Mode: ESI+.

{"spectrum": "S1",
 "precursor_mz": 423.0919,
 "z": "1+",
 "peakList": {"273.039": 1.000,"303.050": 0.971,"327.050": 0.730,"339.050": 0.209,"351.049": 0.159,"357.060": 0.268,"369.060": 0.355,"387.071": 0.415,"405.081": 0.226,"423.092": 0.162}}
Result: Putatively Mangiferin (C19H18O11, [M+H]+): O=c1c2cc(O)c(O)cc2oc2cc(O)c(C3OC(CO)C(O)C(O)C3O)c(O)c12. Compound class: Organoheterocyclic compounds / Benzopyrans. RT 4.2 min.
Annotated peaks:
- 423.092 = C19H19O11+ precursor
- 405.081 = C19H17O10+ loss of H2O
- 387.071 = C19H15O9+ loss of 2 H2O
- 369.060 = C19H13O8+ loss of 3 H2O
- 357.060 = C18H13O8+ loss of CH6O3
- 351.049 = C19H11O7+ loss of H8O4
- 339.050 = C18H11O7+ loss of CH8O4
- 327.050 = C17H11O7+ loss of C2H8O4
- 303.050 = C15H11O7+
- 273.039 = C14H9O6+

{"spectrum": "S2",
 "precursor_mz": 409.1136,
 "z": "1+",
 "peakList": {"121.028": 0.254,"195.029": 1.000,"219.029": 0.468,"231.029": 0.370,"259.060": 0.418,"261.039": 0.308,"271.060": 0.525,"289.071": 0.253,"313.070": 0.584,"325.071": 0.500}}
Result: Putatively 1,5-anhydro-1-[2,4,6-trihydroxy-3-(4-hydroxybenzoyl)phenyl]-d-glucitol (C19H20O10, [M+H]+): O=C(c1ccc(O)cc1)c1c(O)cc(O)c(C2OC(CO)C(O)C(O)C2O)c1O. RT 4.3 min.
Annotated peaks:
- 325.071 = C18H13O6+ loss of CH8O4
- 313.070 = C17H13O6+ loss of C2H8O4
- 289.071 = C15H13O6+
- 271.060 = C15H11O5+
- 261.039 = C13H9O6+
- 259.060 = C14H11O5+
- 231.029 = C12H7O5+
- 219.029 = C11H7O5+
- 195.029 = C9H7O5+
- 121.028 = C7H5O2+ (*C(=O)c1ccc(O)cc1)

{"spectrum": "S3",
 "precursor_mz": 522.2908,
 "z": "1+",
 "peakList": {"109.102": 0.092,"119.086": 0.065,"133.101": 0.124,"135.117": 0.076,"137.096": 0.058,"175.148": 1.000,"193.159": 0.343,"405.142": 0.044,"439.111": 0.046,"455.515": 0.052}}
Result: C24H44NO11+; most likely C24H40O11 as [M+NH4]+. No structure assigned. Class: Fatty Acyls. RT 4.4 min.
Annotated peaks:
- 193.159 = C13H21O+
- 175.148 = C13H19+
- 137.096 = C9H13O+
- 135.117 = C10H15+
- 133.101 = C10H13+
- 119.086 = C9H11+
- 109.102 = C8H13+

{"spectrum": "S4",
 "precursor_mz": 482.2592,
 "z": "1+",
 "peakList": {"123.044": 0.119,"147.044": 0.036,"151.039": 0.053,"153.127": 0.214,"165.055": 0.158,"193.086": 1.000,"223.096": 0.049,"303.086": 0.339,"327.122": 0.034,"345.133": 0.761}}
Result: C21H40NO11+; most likely C21H36O11 as [M+NH4]+. No structure assigned. RT 4.5 min.
Annotated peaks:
- 223.096 = C12H15O4+
- 193.086 = C11H13O3+
- 165.055 = C9H9O3+
- 153.127 = C10H17O+
- 151.039 = C8H7O3+
- 123.044 = C7H7O2+

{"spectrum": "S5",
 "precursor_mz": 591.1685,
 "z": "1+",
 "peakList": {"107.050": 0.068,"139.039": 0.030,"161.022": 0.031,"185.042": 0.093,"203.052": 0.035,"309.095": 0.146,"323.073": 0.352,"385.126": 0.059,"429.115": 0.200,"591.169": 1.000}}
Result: C26H32NaO14+; most likely C26H32O14 as [M+Na]+. No structure assigned. Class: Organooxygen compounds. RT 4.5 min.
Possible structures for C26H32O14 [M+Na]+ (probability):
- Virgaureoside A, O=C(OCc1ccccc1OC1OC(CO)C(O)C(O)C1O)c1ccccc1OC1OC(CO)C(O)C(O)C1O: 0.48
- other: 0.52
Annotated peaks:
- 591.169 = C26H32NaO14+ precursor
- 429.115 = C20H22NaO9+
- 385.126 = C19H22NaO7+
- 323.073 = C13H16NaO8+
- 309.095 = C13H18NaO7+
- 203.052 = C6H12NaO6+
- 185.042 = C6H10NaO5+
- 161.022 = C7H6NaO3+
- 139.039 = C7H7O3+
- 107.050 = C7H7O+

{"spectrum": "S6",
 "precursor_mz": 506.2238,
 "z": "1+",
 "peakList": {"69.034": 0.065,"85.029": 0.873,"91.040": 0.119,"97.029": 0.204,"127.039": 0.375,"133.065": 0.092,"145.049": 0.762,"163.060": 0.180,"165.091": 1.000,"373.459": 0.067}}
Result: C22H36NO12+; most likely C22H32O12 as [M+NH4]+. No structure assigned. RT 4.7 min.
Possible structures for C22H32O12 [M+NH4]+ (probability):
- Eugenol gentiobioside, C=CCc1ccc(OC2OC(COC3OC(CO)C(O)C(O)C3O)C(O)C(O)C2O)c(OC)c1: 0.48
- other: 0.52
Annotated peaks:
- 165.091 = C10H13O2+
- 163.060 = C6H11O5+
- 145.049 = C6H9O4+
- 133.065 = C9H9O+
- 127.039 = C6H7O3+
- 97.029 = C5H5O2+
- 91.040 = C3H7O3+
- 85.029 = C4H5O2+
- 69.034 = C4H5O+

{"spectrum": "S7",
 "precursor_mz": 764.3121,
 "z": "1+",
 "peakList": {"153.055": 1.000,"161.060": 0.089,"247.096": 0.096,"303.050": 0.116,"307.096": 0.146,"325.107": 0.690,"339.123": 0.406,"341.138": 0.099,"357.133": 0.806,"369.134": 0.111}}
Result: C37H50NO16+; most likely C37H46O16 as [M+NH4]+. No structure assigned. RT 4.8 min.
Possible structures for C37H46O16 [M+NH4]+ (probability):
- COc1cc(C(O)C(CO)Oc2c(OC)cc(C3Oc4c(OC)cc(C=CCO)cc4C3COC3OC(CO)C(O)C(O)C3O)cc2OC)ccc1O: 0.12
- COc1cc(C(O)C(CO)Oc2c(OC)cc(C3Oc4c(OC)cc(C=CCO)cc4C3CO)cc2OC)ccc1OC1OC(CO)C(O)C(O)C1O (in silico): 0.03
- other: 0.85
Annotated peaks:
- 369.134 = C21H21O6+
- 357.133 = C20H21O6+
- 341.138 = C20H21O5+
- 339.123 = C20H19O5+
- 325.107 = C19H17O5+
- 307.096 = C19H15O4+
- 303.050 = C15H11O7+
- 247.096 = C14H15O4+
- 161.060 = C10H9O2+
- 153.055 = C8H9O3+

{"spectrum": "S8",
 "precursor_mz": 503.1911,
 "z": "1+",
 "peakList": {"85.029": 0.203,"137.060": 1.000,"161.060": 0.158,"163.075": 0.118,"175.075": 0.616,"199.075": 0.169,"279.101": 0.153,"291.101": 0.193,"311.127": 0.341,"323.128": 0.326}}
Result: Ion formula C26H31O10+; adduct and structure open. RT 4.8 min.
Annotated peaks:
- 323.128 = C20H19O4+
- 311.127 = C19H19O4+
- 291.101 = C19H15O3+
- 279.101 = C18H15O3+
- 199.075 = C13H11O2+
- 175.075 = C11H11O2+
- 163.075 = C10H11O2+
- 161.060 = C10H9O2+
- 137.060 = C8H9O2+
- 85.029 = C4H5O2+

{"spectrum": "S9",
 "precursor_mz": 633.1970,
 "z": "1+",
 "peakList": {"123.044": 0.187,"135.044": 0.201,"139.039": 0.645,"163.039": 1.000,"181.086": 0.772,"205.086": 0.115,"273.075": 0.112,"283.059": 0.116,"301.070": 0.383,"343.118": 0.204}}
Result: C34H33O12+; most likely C34H32O12 as [M+H]+. No structure assigned. RT 4.8 min.
Annotated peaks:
- 343.118 = C19H19O6+
- 301.070 = C16H13O6+
- 273.075 = C15H13O5+
- 205.086 = C12H13O3+
- 181.086 = C10H13O3+
- 163.039 = C9H7O3+
- 139.039 = C7H7O3+
- 135.044 = C8H7O2+
- 123.044 = C7H7O2+

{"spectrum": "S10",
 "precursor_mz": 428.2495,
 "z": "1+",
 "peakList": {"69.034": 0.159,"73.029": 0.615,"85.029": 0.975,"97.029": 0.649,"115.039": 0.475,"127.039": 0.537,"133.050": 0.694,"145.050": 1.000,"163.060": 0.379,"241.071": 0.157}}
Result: C18H38NO10+; most likely C18H34O10 as [M+NH4]+. No structure assigned. Class: Fatty Acyls. RT 4.8 min.
Annotated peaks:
- 163.060 = C6H11O5+
- 145.050 = C6H9O4+
- 133.050 = C5H9O4+
- 127.039 = C6H7O3+
- 115.039 = C5H7O3+
- 97.029 = C5H5O2+
- 85.029 = C4H5O2+
- 73.029 = C3H5O2+
- 69.034 = C4H5O+

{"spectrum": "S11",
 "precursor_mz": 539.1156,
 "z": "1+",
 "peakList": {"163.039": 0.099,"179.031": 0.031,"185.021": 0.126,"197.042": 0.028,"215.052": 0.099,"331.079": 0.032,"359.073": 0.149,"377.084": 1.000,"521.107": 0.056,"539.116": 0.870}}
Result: Level 2: Isochlorogenic acid A | C25H24O12 | [M+Na]+ | O=C(C=Cc1ccc(O)c(O)c1)OC1CC(O)(C(=O)O)CC(OC(=O)C=Cc2ccc(O)c(O)c2)C1O. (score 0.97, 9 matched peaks). RT 4.9 min.
Annotated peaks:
- 539.116 = C25H24NaO12+ precursor
- 521.107 = C25H22NaO11+ loss of H2O
- 377.084 = C16H18NaO9+
- 359.073 = C16H16NaO8+
- 331.079 = C15H16NaO7+
- 215.052 = C7H12NaO6+
- 197.042 = C7H10NaO5+
- 185.021 = C9H6NaO3+
- 179.031 = C7H8NaO4+
- 163.039 = C9H7O3+ caffeoyl acylium

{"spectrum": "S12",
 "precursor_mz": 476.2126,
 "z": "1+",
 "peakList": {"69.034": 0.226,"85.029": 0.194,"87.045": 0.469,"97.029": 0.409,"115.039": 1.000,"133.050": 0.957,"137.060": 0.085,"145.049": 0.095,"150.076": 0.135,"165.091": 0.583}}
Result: Level 3: related to the [M+NH4]+ ion of a known compound, CC(C)=CCc1cc(OC2OC(COC3OCC(O)(CO)C3O)C(O)C(O)C2O)ccc1O, with -CH2 (-14.0157 Da). 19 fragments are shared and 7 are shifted. Formula C21H30O11, [M+NH4]+. Reads as one CH2 fewer (demethylated form or lower homolog). The link is tentative. RT 4.9 min.
Annotated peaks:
- 165.091 = C10H13O2+
- 150.076 = C5H12NO4+
- 145.049 = C6H9O4+
- 133.050 = C5H9O4+
- 115.039 = C5H7O3+
- 97.029 = C5H5O2+
- 87.045 = C4H7O2+
- 85.029 = C4H5O2+
- 69.034 = C4H5O+

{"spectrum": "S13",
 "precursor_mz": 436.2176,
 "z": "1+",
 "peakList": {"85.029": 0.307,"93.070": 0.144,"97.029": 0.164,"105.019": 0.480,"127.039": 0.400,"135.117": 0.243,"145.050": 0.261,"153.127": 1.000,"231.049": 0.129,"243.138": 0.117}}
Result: C19H34NO10+; most likely C19H30O10 as [M+NH4]+. No structure assigned. RT 5.0 min.
Annotated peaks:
- 243.138 = C16H19O2+
- 231.049 = C9H11O7+
- 153.127 = C10H17O+
- 145.050 = C6H9O4+
- 135.117 = C10H15+
- 127.039 = C6H7O3+
- 105.019 = C3H5O4+
- 97.029 = C5H5O2+
- 93.070 = C7H9+
- 85.029 = C4H5O2+

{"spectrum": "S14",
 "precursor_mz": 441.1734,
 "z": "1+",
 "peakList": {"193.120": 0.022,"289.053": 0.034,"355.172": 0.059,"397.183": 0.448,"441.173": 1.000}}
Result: C19H30NaO10+; most likely C19H30O10 as [M+Na]+. No structure assigned. RT 5.1 min.
Annotated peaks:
- 441.173 = C19H30NaO10+ precursor
- 397.183 = C18H30NaO8+ loss of CO2
- 355.172 = C16H28NaO7+ loss of C3H2O3
- 289.053 = C9H14NaO9+
- 193.120 = C10H18NaO2+

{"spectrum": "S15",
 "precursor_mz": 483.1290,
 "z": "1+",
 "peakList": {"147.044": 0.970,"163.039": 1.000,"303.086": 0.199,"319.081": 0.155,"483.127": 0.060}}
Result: Ion formula C25H23O10+; adduct and structure open. RT 5.3 min.
Annotated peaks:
- 483.127 = C25H23O10+ precursor
- 319.081 = C16H15O7+
- 163.039 = C9H7O3+
- 147.044 = C9H7O2+

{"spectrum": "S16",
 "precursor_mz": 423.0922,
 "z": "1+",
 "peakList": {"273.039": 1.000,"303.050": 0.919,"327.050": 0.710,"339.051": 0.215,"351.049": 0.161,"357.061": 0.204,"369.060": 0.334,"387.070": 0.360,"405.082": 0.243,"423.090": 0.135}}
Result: Mangiferin, C19H18O11, [M+H]+, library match (level 2). SMILES O=c1c2cc(O)c(O)cc2oc2cc(O)c(C3OC(CO)C(O)C(O)C3O)c(O)c12. RT 5.3 min.
Annotated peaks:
- 423.090 = C19H19O11+ precursor
- 405.082 = C19H17O10+ loss of H2O
- 369.060 = C19H13O8+ loss of 3 H2O
- 357.061 = C18H13O8+ loss of CH6O3
- 339.051 = C18H11O7+ loss of CH8O4
- 327.050 = C17H11O7+ loss of C2H8O4
- 303.050 = C15H11O7+
- 273.039 = C14H9O6+

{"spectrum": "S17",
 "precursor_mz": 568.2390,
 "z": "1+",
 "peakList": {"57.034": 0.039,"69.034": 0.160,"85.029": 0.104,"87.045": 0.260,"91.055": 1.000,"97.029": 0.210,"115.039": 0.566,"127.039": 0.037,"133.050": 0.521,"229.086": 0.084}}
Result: Ion formula C27H38NO12+; adduct and structure open. RT 5.5 min.
Annotated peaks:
- 229.086 = C14H13O3+
- 133.050 = C5H9O4+
- 115.039 = C5H7O3+
- 97.029 = C5H5O2+
- 91.055 = C7H7+
- 87.045 = C4H7O2+
- 85.029 = C4H5O2+
- 69.034 = C4H5O+

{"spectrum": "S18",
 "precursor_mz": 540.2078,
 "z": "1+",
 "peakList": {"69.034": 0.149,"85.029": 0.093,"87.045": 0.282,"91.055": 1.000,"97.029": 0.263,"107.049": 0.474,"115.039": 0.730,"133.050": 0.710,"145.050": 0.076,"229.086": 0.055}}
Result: C25H34NO12+; most likely C25H30O12 as [M+NH4]+. No structure assigned. Class: Benzene and substituted derivatives. RT 5.5 min.
Annotated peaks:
- 229.086 = C14H13O3+
- 145.050 = C6H9O4+
- 133.050 = C5H9O4+
- 115.039 = C5H7O3+
- 107.049 = C7H7O+
- 97.029 = C5H5O2+
- 91.055 = C7H7+
- 87.045 = C4H7O2+
- 85.029 = C4H5O2+
- 69.034 = C4H5O+

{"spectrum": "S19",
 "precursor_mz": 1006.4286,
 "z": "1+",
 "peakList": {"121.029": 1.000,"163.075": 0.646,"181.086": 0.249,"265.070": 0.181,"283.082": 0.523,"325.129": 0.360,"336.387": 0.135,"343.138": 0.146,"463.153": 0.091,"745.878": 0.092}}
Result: Not annotated. RT 5.5 min.

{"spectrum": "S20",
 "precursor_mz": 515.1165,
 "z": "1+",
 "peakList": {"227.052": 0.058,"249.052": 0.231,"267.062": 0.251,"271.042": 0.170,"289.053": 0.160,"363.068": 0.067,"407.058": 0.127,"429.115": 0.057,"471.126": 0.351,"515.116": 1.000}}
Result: C23H24NaO12+; most likely C23H24O12 as [M+Na]+. No structure assigned. RT 5.6 min.
Possible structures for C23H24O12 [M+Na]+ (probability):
- O=C(O)CC(=O)OCC1OC(Oc2cccc(O)c2C(=O)OCc2ccccc2)C(O)C(O)C1O (in silico): 0.16
- other: 0.84
Annotated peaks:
- 515.116 = C23H24NaO12+ precursor
- 471.126 = C22H24NaO10+ loss of CO2
- 407.058 = C16H16NaO11+
- 363.068 = C15H16NaO9+
- 289.053 = C9H14NaO9+
- 271.042 = C9H12NaO8+
- 267.062 = C14H12NaO4+
- 249.052 = C14H10NaO3+
- 227.052 = C8H12NaO6+

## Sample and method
Source: Cola nitida
MS platform: Orbitrap Fusion
This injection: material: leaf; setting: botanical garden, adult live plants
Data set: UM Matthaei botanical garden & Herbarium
Tags: Plant peptides
